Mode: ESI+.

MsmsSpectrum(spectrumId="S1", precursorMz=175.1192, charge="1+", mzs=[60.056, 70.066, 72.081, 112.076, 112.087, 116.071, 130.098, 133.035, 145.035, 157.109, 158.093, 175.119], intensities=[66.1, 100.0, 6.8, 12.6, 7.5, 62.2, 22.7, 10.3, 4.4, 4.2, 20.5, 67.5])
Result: [M+H]+, C6H14N4O2, C(=N)(N)NCCCC(N)C(=O)O, Arginine [level 2]. Class: Organic acids and derivatives > Carboxylic acids and derivatives. Retention 0.3 min.
Peak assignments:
175.119: C6H15N4O2+ precursor
158.093: C6H12N3O2+ (loss of NH3)
157.109: C6H13N4O+ (loss of H2O)
130.098: C5H12N3O+ (loss of CH3NO)
116.071: C5H10NO2+ (*CCCC(N)C(=O)O)
112.087: C5H10N3+ (loss of CH5NO2)
72.081: C4H10N+
70.066: C4H8N+

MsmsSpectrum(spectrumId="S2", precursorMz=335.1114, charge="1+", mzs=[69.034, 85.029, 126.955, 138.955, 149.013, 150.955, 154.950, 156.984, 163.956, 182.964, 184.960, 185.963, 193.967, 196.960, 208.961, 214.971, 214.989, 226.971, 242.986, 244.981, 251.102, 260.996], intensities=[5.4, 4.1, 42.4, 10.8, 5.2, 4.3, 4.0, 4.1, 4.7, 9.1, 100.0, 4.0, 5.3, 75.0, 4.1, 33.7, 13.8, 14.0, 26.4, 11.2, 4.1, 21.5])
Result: Unassigned. Retention 0.3 min.

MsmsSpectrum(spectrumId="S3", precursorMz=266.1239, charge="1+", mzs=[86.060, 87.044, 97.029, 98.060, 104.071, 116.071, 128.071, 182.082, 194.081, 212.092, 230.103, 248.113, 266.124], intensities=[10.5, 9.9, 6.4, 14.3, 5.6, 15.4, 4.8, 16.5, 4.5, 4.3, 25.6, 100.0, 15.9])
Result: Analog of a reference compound (O=CC(NCC(O)CO)C(O)C(O)C(O)CO); mass difference +12.0000, +C. (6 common, 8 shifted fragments) That gives C10H19NO7 ([M+H]+). The scaffold is a hypothesis. Retention 0.3 min.
Peak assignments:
266.124: C10H20NO7+ precursor
248.113: C10H18NO6+ (loss of H2O)
230.103: C10H16NO5+ (loss of 2 H2O)
212.092: C10H14NO4+ (loss of 3 H2O)
194.081: C10H12NO3+ (loss of H8O4)
182.082: C9H12NO3+ (loss of CH8O4)
128.071: C6H10NO2+
116.071: C5H10NO2+
104.071: C4H10NO2+
98.060: C5H8NO+
97.029: C5H5O2+
86.060: C4H8NO+

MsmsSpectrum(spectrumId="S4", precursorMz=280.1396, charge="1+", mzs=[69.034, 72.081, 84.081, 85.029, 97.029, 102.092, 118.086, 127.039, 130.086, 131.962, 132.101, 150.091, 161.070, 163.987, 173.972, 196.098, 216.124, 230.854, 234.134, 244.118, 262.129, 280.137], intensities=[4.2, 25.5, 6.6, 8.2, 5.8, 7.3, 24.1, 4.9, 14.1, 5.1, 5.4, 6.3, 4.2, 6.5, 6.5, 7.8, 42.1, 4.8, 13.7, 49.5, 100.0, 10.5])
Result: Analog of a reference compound (CC(C)(C)C(N)C(=O)OCC(=O)C(O)C(O)C(O)CO); mass difference -14.0157, -CH2. 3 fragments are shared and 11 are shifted. Ion C11H22NO7+, neutral C11H21NO7. The scaffold is a hypothesis. Retention 0.3 min.
Peak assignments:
280.137: C11H22NO7+ precursor
262.129: C11H20NO6+ (loss of H2O)
244.118: C11H18NO5+ (loss of 2 H2O)
234.134: C10H20NO5+ (loss of CH2O2)
216.124: C10H18NO4+ (loss of CH2O2 + H2O)
196.098: C10H14NO3+ (loss of CH8O4)
150.091: C9H12NO+
130.086: C6H12NO2+
118.086: C5H12NO2+
102.092: C5H12NO+
97.029: C5H5O2+
85.029: C4H5O2+
84.081: C5H10N+
72.081: C4H10N+

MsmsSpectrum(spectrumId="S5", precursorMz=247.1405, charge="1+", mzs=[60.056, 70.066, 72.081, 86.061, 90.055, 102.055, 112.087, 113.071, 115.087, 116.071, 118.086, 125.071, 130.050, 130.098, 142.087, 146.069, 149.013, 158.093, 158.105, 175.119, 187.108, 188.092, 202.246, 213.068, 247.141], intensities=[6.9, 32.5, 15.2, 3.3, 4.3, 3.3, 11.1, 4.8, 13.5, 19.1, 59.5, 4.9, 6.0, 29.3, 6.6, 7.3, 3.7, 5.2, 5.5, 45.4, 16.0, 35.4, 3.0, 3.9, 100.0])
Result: Ion C9H19N4O4+, likely [M+H]+ of C9H18N4O4; structure open. Likely class: Carboxylic acids and derivatives. Retention 0.3 min.
Ranked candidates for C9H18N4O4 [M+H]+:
0.13 CC(O)C(=O)NC(CCCNC(=N)N)C(=O)O (in silico)
0.87 not listed
Peak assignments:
247.141: C9H19N4O4+ precursor
188.092: C8H14NO4+ (loss of CH5N3)
187.108: C8H15N2O3+ (loss of CH4N2O)
175.119: C6H15N4O2+ (loss of C3H4O2)
158.093: C6H12N3O2+ (loss of C3H7NO2)
142.087: C7H12NO2+
130.098: C5H12N3O+
130.050: C5H8NO3+
125.071: C6H9N2O+
118.086: C5H12NO2+
116.071: C5H10NO2+
115.087: C5H11N2O+
113.071: C5H9N2O+
112.087: C5H10N3+
102.055: C4H8NO2+
90.055: C3H8NO2+
86.061: C4H8NO+
72.081: C4H10N+
70.066: C4H8N+

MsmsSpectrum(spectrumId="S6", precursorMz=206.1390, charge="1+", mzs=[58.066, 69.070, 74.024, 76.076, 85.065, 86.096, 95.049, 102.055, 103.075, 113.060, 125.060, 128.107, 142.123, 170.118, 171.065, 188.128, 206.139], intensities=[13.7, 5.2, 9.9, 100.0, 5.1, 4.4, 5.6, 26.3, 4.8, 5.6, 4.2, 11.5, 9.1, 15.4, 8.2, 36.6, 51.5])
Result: Putatively Dexpanthenol (C9H19NO4, [M+H]+): CC(C)(CO)C(O)C(=O)NCCCO. Compound class: Fatty Acyls. Retention 0.4 min.
Peak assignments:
206.139: C9H20NO4+ precursor
188.128: C9H18NO3+ (loss of H2O)
170.118: C9H16NO2+ (loss of 2 H2O)
142.123: C8H16NO+ (loss of CH2O2 + H2O)
113.060: C6H9O2+ (loss of C3H11NO2)
103.075: C5H11O2+ (*C(O)C(C)(C)CO)
102.055: C4H8NO2+ (*C(=O)NCCCO)
95.049: C6H7O+
85.065: C5H9O+
76.076: C3H10NO+
74.024: C2H4NO2+
69.070: C5H9+
58.066: C3H8N+

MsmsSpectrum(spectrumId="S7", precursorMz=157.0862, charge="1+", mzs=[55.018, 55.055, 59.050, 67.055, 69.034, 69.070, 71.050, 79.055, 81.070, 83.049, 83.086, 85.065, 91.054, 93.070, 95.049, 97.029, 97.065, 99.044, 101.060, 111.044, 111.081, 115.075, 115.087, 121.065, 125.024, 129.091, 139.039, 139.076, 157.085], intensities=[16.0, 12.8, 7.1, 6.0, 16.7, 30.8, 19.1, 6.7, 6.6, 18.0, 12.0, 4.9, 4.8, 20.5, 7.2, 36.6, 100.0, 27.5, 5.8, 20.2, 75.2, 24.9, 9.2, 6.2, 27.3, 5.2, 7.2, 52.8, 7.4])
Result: Ion C8H13O3+, likely [M+H]+ of C8H12O3; structure open. Retention 0.4 min.
Peak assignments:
157.085: C8H13O3+ precursor
139.076: C8H11O2+ (loss of H2O)
129.091: C7H13O2+ (loss of CO)
121.065: C8H9O+ (loss of 2 H2O)
115.075: C6H11O2+ (loss of C2H2O)
111.081: C7H11O+ (loss of CH2O2)
111.044: C6H7O2+ (loss of C2H6O)
101.060: C5H9O2+ (loss of C3H4O)
99.044: C5H7O2+ (loss of C3H6O)
97.065: C6H9O+ (loss of C2H4O2)
97.029: C5H5O2+ (loss of C3H8O)
95.049: C6H7O+ (loss of C2H6O2)
93.070: C7H9+ (loss of CH2O2 + H2O)
91.054: C7H7+ (loss of CH6O3)
85.065: C5H9O+ (loss of C3H4O2)
83.086: C6H11+ (loss of C2H2O3)
83.049: C5H7O+ (loss of C3H6O2)
81.070: C6H9+ (loss of C2H4O3)
79.055: C6H7+ (loss of C2H6O3)
71.050: C4H7O+ (loss of C4H6O2)
69.070: C5H9+ (loss of C3H4O3)
69.034: C4H5O+ (loss of C4H8O2)
67.055: C5H7+ (loss of C3H6O3)
59.050: C3H7O+ (loss of C5H6O2)
55.055: C4H7+
55.018: C3H3O+

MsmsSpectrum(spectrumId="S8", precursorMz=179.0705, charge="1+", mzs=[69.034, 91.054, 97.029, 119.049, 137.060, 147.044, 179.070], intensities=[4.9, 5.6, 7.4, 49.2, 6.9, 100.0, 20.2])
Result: Composition C10H11O3+; not identified further. Retention 0.4 min.
Ranked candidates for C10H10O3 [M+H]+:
0.30 Methyl 4-hydroxycinnamate, COC(=O)C=Cc1ccc(O)cc1
0.12 Coniferyl aldehyde, COc1cc(C=CC=O)ccc1O
0.58 not listed
Peak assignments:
179.070: C10H11O3+ precursor
147.044: C9H7O2+ (loss of CH4O)
137.060: C8H9O2+ (loss of C2H2O)
119.049: C8H7O+ (loss of C2H4O2)
97.029: C5H5O2+ (loss of C5H6O)
91.054: C7H7+ (loss of C3H4O3)
69.034: C4H5O+

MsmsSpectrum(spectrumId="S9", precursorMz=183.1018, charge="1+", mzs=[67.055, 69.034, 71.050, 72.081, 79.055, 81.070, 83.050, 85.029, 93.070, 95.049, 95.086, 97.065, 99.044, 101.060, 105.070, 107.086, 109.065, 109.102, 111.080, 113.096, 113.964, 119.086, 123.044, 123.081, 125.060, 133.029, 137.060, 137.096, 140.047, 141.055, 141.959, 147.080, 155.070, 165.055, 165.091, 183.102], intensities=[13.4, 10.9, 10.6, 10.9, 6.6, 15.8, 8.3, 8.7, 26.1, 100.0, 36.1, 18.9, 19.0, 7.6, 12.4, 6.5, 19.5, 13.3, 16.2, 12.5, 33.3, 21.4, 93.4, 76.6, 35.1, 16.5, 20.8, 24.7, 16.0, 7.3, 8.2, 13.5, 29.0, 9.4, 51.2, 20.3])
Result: Composition C10H15O3+; not identified further. Retention 0.4 min.
Peak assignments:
183.102: C10H15O3+ precursor
165.091: C10H13O2+ (loss of H2O)
155.070: C8H11O3+ (loss of C2H4)
147.080: C10H11O+ (loss of 2 H2O)
141.055: C7H9O3+ (loss of C3H6)
140.047: C7H8O3+•
137.096: C9H13O+ (loss of CH2O2)
137.060: C8H9O2+ (loss of C2H6O)
125.060: C7H9O2+ (loss of C3H6O)
123.081: C8H11O+ (loss of C2H4O2)
123.044: C7H7O2+ (loss of C3H8O)
119.086: C9H11+ (loss of CH2O2 + H2O)
113.096: C7H13O+ (loss of C3H2O2)
111.080: C7H11O+ (loss of C3H4O2)
109.102: C8H13+ (loss of C2H2O3)
109.065: C7H9O+ (loss of C3H6O2)
107.086: C8H11+ (loss of C2H4O3)
105.070: C8H9+ (loss of C2H6O3)
101.060: C5H9O2+ (loss of C5H6O)
99.044: C5H7O2+ (loss of C5H8O)
97.065: C6H9O+ (loss of C4H6O2)
95.086: C7H11+ (loss of C3H4O3)
95.049: C6H7O+ (loss of C4H8O2)
93.070: C7H9+ (loss of C3H6O3)
85.029: C4H5O2+ (loss of C6H10O)
83.050: C5H7O+
81.070: C6H9+
79.055: C6H7+
71.050: C4H7O+
69.034: C4H5O+
67.055: C5H7+

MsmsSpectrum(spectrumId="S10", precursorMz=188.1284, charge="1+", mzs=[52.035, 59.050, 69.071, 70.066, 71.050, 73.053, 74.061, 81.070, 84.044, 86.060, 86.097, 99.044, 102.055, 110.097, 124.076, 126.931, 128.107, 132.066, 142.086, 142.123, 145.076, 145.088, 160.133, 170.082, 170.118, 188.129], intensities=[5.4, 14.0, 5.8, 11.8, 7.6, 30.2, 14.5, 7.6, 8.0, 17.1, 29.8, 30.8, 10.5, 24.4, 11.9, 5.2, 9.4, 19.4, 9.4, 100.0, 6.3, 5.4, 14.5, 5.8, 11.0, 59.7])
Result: Composition C9H18NO3+; not identified further. Likely class: Carboxylic acids and derivatives. Retention 0.4 min.
Peak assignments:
188.129: C9H18NO3+ precursor
170.118: C9H16NO2+ (loss of H2O)
160.133: C8H18NO2+ (loss of CO)
142.123: C8H16NO+ (loss of CH2O2)
142.086: C7H12NO2+ (loss of C2H6O)
132.066: C5H10NO3+ (loss of C4H8)
128.107: C7H14NO+ (loss of C2H4O2)
124.076: C7H10NO+ (loss of C2H8O2)
110.097: C7H12N+ (loss of C2H6O3)
102.055: C4H8NO2+ (loss of C5H10O)
99.044: C5H7O2+ (loss of C4H11NO)
86.097: C5H12N+
86.060: C4H8NO+
84.044: C4H6NO+
81.070: C6H9+
74.061: C3H8NO+
71.050: C4H7O+
70.066: C4H8N+
69.071: C5H9+
59.050: C3H7O+

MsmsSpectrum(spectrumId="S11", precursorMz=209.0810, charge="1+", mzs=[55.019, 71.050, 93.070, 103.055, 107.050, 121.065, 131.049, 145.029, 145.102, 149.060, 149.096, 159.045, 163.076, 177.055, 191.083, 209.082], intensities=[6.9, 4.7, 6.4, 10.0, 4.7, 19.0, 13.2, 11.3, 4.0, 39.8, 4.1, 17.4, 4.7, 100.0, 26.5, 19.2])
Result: Composition C11H13O4+; not identified further. Retention 0.4 min.
Peak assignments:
209.082: C11H13O4+ precursor
177.055: C10H9O3+ (loss of CH4O)
163.076: C10H11O2+ (loss of CH2O2)
159.045: C10H7O2+ (loss of CH6O2)
149.060: C9H9O2+ (loss of C2H4O2)
145.029: C9H5O2+ (loss of C2H8O2)
131.049: C9H7O+ (loss of C2H6O3)
121.065: C8H9O+ (loss of C3H4O3)
107.050: C7H7O+
103.055: C8H7+
93.070: C7H9+
71.050: C4H7O+
55.019: C3H3O+

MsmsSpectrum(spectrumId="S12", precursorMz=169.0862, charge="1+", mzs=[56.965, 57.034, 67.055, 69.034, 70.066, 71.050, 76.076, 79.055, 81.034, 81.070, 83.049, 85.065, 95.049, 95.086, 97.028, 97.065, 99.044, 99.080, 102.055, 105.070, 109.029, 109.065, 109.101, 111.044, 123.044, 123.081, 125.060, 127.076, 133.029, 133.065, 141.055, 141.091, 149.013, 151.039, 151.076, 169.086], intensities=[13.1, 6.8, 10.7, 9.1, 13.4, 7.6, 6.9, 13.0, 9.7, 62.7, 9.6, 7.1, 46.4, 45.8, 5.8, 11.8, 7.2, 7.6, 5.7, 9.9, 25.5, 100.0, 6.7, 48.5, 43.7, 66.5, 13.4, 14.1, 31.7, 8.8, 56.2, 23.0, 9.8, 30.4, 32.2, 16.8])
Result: The ion is best explained as C9H13O3+. Retention 0.5 min.
Peak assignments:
169.086: C9H13O3+ precursor
151.076: C9H11O2+ (loss of H2O)
141.091: C8H13O2+ (loss of CO)
141.055: C7H9O3+ (loss of C2H4)
133.065: C9H9O+ (loss of 2 H2O)
127.076: C7H11O2+ (loss of C2H2O)
125.060: C7H9O2+ (loss of C2H4O)
123.081: C8H11O+ (loss of CH2O2)
123.044: C7H7O2+ (loss of C2H6O)
111.044: C6H7O2+ (loss of C3H6O)
109.065: C7H9O+ (loss of C2H4O2)
109.029: C6H5O2+ (loss of C3H8O)
105.070: C8H9+ (loss of CH2O2 + H2O)
99.080: C6H11O+ (loss of C3H2O2)
99.044: C5H7O2+ (loss of C4H6O)
97.065: C6H9O+ (loss of C3H4O2)
97.028: C5H5O2+ (loss of C4H8O)
95.086: C7H11+ (loss of C2H2O3)
95.049: C6H7O+ (loss of C3H6O2)
85.065: C5H9O+ (loss of C4H4O2)
83.049: C5H7O+ (loss of C4H6O2)
81.070: C6H9+ (loss of C3H4O3)
81.034: C5H5O+ (loss of C4H8O2)
79.055: C6H7+ (loss of C3H6O3)
71.050: C4H7O+ (loss of C5H6O2)
69.034: C4H5O+
67.055: C5H7+
57.034: C3H5O+

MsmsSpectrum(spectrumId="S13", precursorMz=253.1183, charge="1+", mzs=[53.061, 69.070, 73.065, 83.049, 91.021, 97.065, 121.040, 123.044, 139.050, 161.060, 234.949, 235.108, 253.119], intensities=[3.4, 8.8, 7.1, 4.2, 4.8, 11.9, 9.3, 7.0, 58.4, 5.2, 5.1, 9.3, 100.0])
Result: Ion C12H17N2O4+, likely [M+H]+ of C12H16N2O4; structure open. Retention 0.5 min.
Peak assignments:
253.119: C12H17N2O4+ precursor
235.108: C12H15N2O3+ (loss of H2O)
161.060: C10H9O2+ (loss of C2H8N2O2)
139.050: C6H7N2O2+
123.044: C7H7O2+
121.040: C6H5N2O+
97.065: C6H9O+
83.049: C5H7O+
73.065: C4H9O+
69.070: C5H9+

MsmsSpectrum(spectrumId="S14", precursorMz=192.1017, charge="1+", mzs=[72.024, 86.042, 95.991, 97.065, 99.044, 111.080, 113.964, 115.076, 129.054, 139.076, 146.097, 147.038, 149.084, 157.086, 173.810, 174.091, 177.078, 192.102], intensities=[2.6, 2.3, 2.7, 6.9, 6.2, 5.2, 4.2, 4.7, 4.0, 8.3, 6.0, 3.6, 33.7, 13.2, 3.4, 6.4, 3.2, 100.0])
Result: Composition C11H14NO2+; not identified further. Retention 0.5 min.
Peak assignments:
192.102: C11H14NO2+ precursor
174.091: C11H12NO+ (loss of H2O)
149.084: C9H11NO+•
146.097: C10H12N+ (loss of CH2O2)
139.076: C8H11O2+ (loss of C3H3N)
115.076: C6H11O2+ (loss of C5H3N)
111.080: C7H11O+ (loss of C4H3NO)
99.044: C5H7O2+ (loss of C6H7N)
97.065: C6H9O+ (loss of C5H5NO)

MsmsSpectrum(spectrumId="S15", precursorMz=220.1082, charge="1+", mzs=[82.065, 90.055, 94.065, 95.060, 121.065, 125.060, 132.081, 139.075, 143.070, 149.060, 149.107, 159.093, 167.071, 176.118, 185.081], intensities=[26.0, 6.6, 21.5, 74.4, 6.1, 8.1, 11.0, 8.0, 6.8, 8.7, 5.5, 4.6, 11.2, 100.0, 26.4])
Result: Ion C11H14N3O2+, likely [M+H]+ of C11H13N3O2; structure open. Retention 0.5 min.
Peak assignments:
176.118: C10H14N3+ (loss of CO2)
159.093: C10H11N2+ (loss of CH3NO2)
149.107: C9H13N2+ (loss of C2HNO2)
149.060: C9H9O2+ (loss of C2H5N3)
139.075: C8H11O2+ (loss of C3H3N3)
132.081: C9H10N+ (loss of C2H4N2O2)
125.060: C7H9O2+ (loss of C4H5N3)
121.065: C8H9O+ (loss of C3H5N3O)
95.060: C5H7N2+
94.065: C6H8N+
90.055: C3H8NO2+
82.065: C5H8N+

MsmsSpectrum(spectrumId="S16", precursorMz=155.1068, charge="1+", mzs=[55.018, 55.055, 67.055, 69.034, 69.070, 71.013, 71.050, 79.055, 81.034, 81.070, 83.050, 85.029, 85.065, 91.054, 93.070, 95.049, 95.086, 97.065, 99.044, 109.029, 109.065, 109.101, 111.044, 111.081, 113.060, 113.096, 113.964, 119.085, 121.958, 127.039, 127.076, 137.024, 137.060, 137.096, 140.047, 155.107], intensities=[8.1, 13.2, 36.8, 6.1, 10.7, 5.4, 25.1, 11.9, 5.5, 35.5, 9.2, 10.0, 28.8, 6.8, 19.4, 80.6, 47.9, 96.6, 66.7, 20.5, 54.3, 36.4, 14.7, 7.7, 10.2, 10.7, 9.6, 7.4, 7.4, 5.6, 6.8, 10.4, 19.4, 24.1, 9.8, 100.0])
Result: Ion C9H15O2+, likely [M+H]+ of C9H14O2; structure open. Retention 0.5 min.
Peak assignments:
155.107: C9H15O2+ precursor
137.096: C9H13O+ (loss of H2O)
127.076: C7H11O2+ (loss of C2H4)
119.085: C9H11+ (loss of 2 H2O)
113.096: C7H13O+ (loss of C2H2O)
113.060: C6H9O2+ (loss of C3H6)
111.081: C7H11O+ (loss of C2H4O)
111.044: C6H7O2+ (loss of C3H8)
109.101: C8H13+ (loss of CH2O2)
109.065: C7H9O+ (loss of C2H6O)
99.044: C5H7O2+ (loss of C4H8)
97.065: C6H9O+ (loss of C3H6O)
95.086: C7H11+ (loss of C2H4O2)
95.049: C6H7O+ (loss of C3H8O)
93.070: C7H9+ (loss of C2H6O2)
91.054: C7H7+ (loss of C2H8O2)
85.065: C5H9O+ (loss of C4H6O)
85.029: C4H5O2+ (loss of C5H10)
83.050: C5H7O+ (loss of C4H8O)
81.070: C6H9+ (loss of C3H6O2)
81.034: C5H5O+ (loss of C4H10O)
79.055: C6H7+ (loss of C3H8O2)
71.050: C4H7O+ (loss of C5H8O)
71.013: C3H3O2+ (loss of C6H12)
69.070: C5H9+ (loss of C4H6O2)
69.034: C4H5O+ (loss of C5H10O)
67.055: C5H7+ (loss of C4H8O2)
55.055: C4H7+
55.018: C3H3O+

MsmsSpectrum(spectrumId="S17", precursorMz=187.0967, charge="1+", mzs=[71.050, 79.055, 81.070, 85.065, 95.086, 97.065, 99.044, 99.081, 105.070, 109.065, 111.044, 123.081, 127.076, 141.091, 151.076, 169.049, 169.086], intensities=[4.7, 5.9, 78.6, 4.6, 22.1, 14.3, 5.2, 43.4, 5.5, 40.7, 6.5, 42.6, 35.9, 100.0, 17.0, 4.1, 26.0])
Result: Ion C9H15O4+, likely [M+H]+ of C9H14O4; structure open. Retention 0.6 min.
Peak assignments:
169.086: C9H13O3+ (loss of H2O)
151.076: C9H11O2+ (loss of 2 H2O)
141.091: C8H13O2+ (loss of CH2O2)
127.076: C7H11O2+ (loss of C2H4O2)
123.081: C8H11O+ (loss of CH2O2 + H2O)
111.044: C6H7O2+ (loss of C3H8O2)
109.065: C7H9O+ (loss of C2H6O3)
105.070: C8H9+ (loss of CH6O4)
99.081: C6H11O+ (loss of C3H4O3)
99.044: C5H7O2+ (loss of C4H8O2)
97.065: C6H9O+ (loss of C3H6O3)
95.086: C7H11+ (loss of C2H4O4)
85.065: C5H9O+
81.070: C6H9+
79.055: C6H7+
71.050: C4H7O+

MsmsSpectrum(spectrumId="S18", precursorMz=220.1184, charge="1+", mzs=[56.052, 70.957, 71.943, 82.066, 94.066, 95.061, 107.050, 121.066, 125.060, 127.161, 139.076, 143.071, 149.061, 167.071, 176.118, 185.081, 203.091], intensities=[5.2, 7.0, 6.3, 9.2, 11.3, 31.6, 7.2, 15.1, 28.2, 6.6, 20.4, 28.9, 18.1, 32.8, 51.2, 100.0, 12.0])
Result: Ion C9H18NO5+, likely [M+NH4]+ of C9H14O5; structure open. Retention 0.6 min.
Ranked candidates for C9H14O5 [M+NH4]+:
0.12 O=C(O)CCC1CCC(CC(=O)O)O1 (in silico)
0.88 not listed
Peak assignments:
203.091: C9H15O5+ (loss of NH3)
185.081: C9H13O4+ (loss of H2O + NH3)
167.071: C9H11O3+ (loss of 2 H2O + NH3)
149.061: C9H9O2+ (loss of H9NO3)
143.071: C7H11O3+ (loss of C2H7NO2)
139.076: C8H11O2+ (loss of CH7NO3)
125.060: C7H9O2+ (loss of C2H9NO3)
121.066: C8H9O+ (loss of CH9NO4)
107.050: C7H7O+

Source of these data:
Source: Homo sapiens
Mass spectrometer: Q Exactive
Run details: material: skin swab
Data set: Pharm vs Control Skin study
